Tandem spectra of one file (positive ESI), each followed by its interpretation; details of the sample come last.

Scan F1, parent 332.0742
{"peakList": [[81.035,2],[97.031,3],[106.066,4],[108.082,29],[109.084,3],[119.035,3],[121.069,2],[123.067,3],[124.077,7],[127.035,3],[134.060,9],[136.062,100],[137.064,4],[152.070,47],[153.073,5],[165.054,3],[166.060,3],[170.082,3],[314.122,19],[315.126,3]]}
Likely formula C10H14N5O6P ([M+H]+, ion C10H15N5O6P+). It comes off at 0.6 min.
Ranked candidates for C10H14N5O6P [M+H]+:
  Deoxyadenosine monophosphate, Nc1ncnc2c1ncn2C1CC(O)C(COP(=O)(O)O)O1: 26%
  Nc1ncnc2c1ncn2C1CC(OP(=O)(O)O)C(CO)O1: 5%
  Nc1ncnc2c1ncn2C1OC(CO[PH](=O)O)C(O)C1O (in silico): 3%
  something else: 66%
Assigned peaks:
  106.066 C7H8N+
  108.082 C7H10N+
  124.077 C7H10NO+
  136.062 C5H6N5+ loss of C5H9O6P

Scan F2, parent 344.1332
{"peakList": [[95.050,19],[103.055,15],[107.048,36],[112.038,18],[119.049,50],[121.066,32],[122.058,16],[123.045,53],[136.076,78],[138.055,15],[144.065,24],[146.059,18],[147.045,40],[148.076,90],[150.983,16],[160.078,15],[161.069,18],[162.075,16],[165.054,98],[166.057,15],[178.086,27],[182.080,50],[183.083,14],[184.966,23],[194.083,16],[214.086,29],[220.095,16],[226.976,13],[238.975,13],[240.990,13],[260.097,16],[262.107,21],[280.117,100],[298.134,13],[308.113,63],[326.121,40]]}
Ion formula C15H22NO8+; adduct and structure open. Class: Carboxylic acids and derivatives. It comes off at 0.7 min.
Assigned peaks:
  95.050 C6H7O+
  103.055 C8H7+
  119.049 C8H7O+
  121.066 C8H9O+
  123.045 C7H7O2+
  136.076 C8H10NO+
  138.055 C7H8NO2+
  144.065 C6H10NO3+
  147.045 C9H7O2+ loss of C6H15NO6
  148.076 C9H10NO+ loss of C6H12O7
  165.054 C9H9O3+ loss of C6H13NO5
  178.086 C10H12NO2+ loss of C5H10O6
  214.086 C13H12NO2+ loss of C2H10O6
  262.107 C14H16NO4+ loss of CH6O4
  280.117 C14H18NO5+ loss of CH2O2 + H2O
  308.113 C15H18NO6+ loss of 2 H2O
  326.121 C15H20NO7+ loss of H2O

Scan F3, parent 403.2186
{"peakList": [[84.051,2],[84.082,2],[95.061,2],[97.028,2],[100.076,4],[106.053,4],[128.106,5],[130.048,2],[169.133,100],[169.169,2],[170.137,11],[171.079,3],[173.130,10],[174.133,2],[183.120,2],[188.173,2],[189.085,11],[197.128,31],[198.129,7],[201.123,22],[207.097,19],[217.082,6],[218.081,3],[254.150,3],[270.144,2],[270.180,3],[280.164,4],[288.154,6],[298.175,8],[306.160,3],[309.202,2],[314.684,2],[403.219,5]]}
Likely formula C17H30N4O7 ([M+H]+, ion C17H31N4O7+). Class: Polypeptides. It comes off at 1.1 min.
Ranked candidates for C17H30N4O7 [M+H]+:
  CC(C)C(NC(=O)C1CCCN1)C(=O)NC(C(=O)NC(CO)C(=O)O)C(C)O (in silico): 19%
  something else: 81%
Assigned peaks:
  128.106 C7H14NO+
  169.133 C9H17N2O+
  197.128 C10H17N2O2+
  201.123 C9H17N2O3+
  207.097 C7H15N2O5+ loss of C10H16N2O2
  217.082 C8H13N2O5+ loss of C9H18N2O2
  288.154 C12H22N3O5+ loss of C5H9NO2
  298.175 C14H24N3O4+ loss of C3H7NO3
  403.219 precursor

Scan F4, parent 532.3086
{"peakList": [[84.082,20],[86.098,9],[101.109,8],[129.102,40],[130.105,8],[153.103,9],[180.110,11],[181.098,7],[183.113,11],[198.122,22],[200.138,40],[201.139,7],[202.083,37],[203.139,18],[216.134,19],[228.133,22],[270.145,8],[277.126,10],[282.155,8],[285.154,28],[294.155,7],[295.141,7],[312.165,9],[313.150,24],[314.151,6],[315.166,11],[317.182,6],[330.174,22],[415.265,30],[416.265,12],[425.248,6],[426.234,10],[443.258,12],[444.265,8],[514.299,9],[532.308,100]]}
Likely formula C22H41N7O8 ([M+H]+, ion C22H42N7O8+). It comes off at 1.2 min.
Assigned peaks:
  84.082 C5H10N+
  153.103 C8H13N2O+
  181.098 C9H13N2O2+
  183.113 C9H15N2O2+
  198.122 C7H14N6O+•
  203.139 C9H19N2O3+
  216.134 C9H18N3O3+
  277.126 C8H17N6O5+
  313.150 C13H21N4O5+
  315.166 C13H23N4O5+
  317.182 C13H25N4O5+
  330.174 C8H24N7O7+
  415.265 C18H35N6O5+ loss of C4H7NO3
  514.299 C22H40N7O7+ loss of H2O
  532.308 precursor

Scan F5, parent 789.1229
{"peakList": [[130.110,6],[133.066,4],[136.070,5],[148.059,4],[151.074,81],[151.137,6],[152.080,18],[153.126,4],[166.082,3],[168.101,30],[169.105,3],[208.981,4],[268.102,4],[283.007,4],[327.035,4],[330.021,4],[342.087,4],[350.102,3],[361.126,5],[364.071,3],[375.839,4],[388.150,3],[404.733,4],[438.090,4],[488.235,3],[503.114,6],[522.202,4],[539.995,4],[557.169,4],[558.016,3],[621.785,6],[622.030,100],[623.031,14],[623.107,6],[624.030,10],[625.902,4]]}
No confident match or formula. It comes off at 1.2 min.

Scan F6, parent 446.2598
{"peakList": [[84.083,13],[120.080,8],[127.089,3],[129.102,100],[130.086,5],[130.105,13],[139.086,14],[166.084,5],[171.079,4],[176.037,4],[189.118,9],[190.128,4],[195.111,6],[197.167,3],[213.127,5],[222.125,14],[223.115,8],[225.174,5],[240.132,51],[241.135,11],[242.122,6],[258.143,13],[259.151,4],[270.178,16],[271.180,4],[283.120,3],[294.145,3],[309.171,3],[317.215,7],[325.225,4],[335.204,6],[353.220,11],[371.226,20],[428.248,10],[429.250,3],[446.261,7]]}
Likely formula C19H35N5O7 ([M+H]+, ion C19H36N5O7+). It comes off at 1.3 min.
Ranked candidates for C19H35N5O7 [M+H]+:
  CC(C)CC(NC(=O)C(CCCCN)NC(=O)C(N)CCC(=O)O)C(=O)NCC(=O)O (in silico): 12%
  something else: 88%
Assigned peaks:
  130.086 C6H12NO2+
  139.086 C7H11N2O+
  213.127 C15H17O+
  258.143 C11H20N3O4+ loss of C8H16N2O3
  270.178 C8H24N5O5+ loss of C11H12O2
  353.220 C17H29N4O4+ loss of C2H7NO3
  428.248 C19H34N5O6+ loss of H2O
  446.261 precursor

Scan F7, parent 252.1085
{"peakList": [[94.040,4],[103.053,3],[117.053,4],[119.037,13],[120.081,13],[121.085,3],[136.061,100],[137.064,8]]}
Level 2: Deoxyadenosine | C10H13N5O3 | [M+H]+ | Nc1ncnc2c1ncn2C1CC(O)C(CO)O1 Alternative with the same formula: cordycepin (Nc1ncnc2c1ncn2C1OC(CO)CC1O). It comes off at 1.3 min.
Assigned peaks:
  94.040 C4H4N3+ loss of C6H10N2O3
  119.037 C7H5NO+•
  136.061 C5H6N5+ loss of C5H8O3

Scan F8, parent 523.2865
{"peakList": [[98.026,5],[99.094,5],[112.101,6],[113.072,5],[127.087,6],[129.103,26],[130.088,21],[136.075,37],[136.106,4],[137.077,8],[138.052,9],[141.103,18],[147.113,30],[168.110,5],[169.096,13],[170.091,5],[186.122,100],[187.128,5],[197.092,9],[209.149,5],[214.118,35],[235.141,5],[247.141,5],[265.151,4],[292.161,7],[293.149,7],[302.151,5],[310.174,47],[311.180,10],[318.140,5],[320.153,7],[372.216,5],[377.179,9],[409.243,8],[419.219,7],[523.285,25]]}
Likely formula C24H38N6O7 ([M+H]+, ion C24H39N6O7+). It comes off at 2.2 min.
Ranked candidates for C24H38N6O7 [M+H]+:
  CC(C)C(NC(=O)C(N)CC(N)=O)C(=O)NC(Cc1ccc(O)cc1)C(=O)NC(CCCCN)C(=O)O (in silico): 19%
  something else: 81%
Assigned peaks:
  113.072 C5H9N2O+
  127.087 C6H11N2O+
  136.075 C8H10NO+
  141.103 C7H13N2O+
  147.113 C6H15N2O2+
  169.096 C8H13N2O2+
  197.092 C9H13N2O3+
  209.149 C8H21N2O4+
  214.118 C9H16N3O3+
  235.141 C8H19N4O4+
  247.141 C9H19N4O4+
  265.151 C9H21N4O5+
  292.161 C10H22N5O5+
  293.149 C15H21N2O4+
  302.151 C16H20N3O3+
  318.140 C11H20N5O6+
  377.179 C13H25N6O7+ loss of C11H14
  523.285 precursor

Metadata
Sample origin: Solanum tuberosum
Instrument: maXis Impact
Treatment: Baked
Material: potato tuber
Method: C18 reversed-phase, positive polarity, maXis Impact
Strain: All Red
Flesh color: Red
Data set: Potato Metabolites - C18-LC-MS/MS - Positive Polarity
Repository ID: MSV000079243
